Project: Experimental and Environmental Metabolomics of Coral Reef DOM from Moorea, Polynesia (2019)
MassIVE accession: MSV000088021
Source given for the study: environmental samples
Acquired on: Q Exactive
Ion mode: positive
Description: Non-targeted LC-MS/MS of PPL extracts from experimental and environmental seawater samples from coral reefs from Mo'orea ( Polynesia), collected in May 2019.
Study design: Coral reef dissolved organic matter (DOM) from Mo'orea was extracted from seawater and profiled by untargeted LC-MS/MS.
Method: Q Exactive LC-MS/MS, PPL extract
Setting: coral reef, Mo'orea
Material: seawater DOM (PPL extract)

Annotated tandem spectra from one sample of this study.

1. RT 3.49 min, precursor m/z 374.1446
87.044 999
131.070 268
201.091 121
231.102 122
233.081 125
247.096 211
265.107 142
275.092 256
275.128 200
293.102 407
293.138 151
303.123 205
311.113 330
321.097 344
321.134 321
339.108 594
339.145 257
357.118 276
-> Ion C16H24NO9+, likely [M+NH4]+ of C16H20O9; structure open. (p = 1.00).
Peaks:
  87.044 C4H7O2+
  131.070 C6H11O3+
  201.091 C13H13O2+
  231.102 C14H15O3+
  233.081 C13H13O4+
  247.096 C14H15O4+
  265.107 C14H17O5+
  275.092 C15H15O5+ loss of CH9NO4
  293.102 C15H17O6+ loss of CH7NO3
  311.113 C15H19O7+ loss of CH5NO2
  321.097 C16H17O7+ loss of 2 H2O + NH3
  339.108 C16H19O8+ loss of H2O + NH3
  357.118 C16H21O9+ loss of NH3

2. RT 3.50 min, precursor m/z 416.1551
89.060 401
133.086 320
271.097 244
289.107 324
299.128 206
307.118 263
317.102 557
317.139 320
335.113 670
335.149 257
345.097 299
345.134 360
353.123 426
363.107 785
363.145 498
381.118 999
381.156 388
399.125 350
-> Ion C18H26NO10+, likely [M+NH4]+ of C18H22O10; structure open. (p = 0.99).
Peaks:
  89.060 C4H9O2+
  133.086 C6H13O3+
  271.097 C16H15O4+
  289.107 C16H17O5+
  307.118 C16H19O6+
  317.102 C17H17O6+ loss of CH9NO4
  335.113 C17H19O7+ loss of CH7NO3
  345.097 C18H17O7+ loss of H9NO3
  353.123 C17H21O8+ loss of CH5NO2
  363.107 C18H19O8+ loss of 2 H2O + NH3
  381.118 C18H21O9+ loss of H2O + NH3

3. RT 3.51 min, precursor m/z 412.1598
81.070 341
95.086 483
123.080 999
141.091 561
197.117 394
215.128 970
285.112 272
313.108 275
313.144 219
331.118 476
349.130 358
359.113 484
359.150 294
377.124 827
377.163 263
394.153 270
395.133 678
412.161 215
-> Ion formula C19H26NO9+; adduct and structure open. (p = 0.97).
Peaks:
  81.070 C6H9+
  95.086 C7H11+
  123.080 C8H11O+
  141.091 C8H13O2+
  197.117 C11H17O3+
  215.128 C11H19O4+
  285.112 C17H17O4+
  313.108 C18H17O5+ loss of CH9NO4
  331.118 C18H19O6+ loss of CH7NO3
  359.113 C19H19O7+ loss of 2 H2O + NH3
  377.124 C19H21O8+ loss of H2O + NH3
  395.133 C19H23O9+ loss of NH3
  412.161 C19H26NO9+ precursor
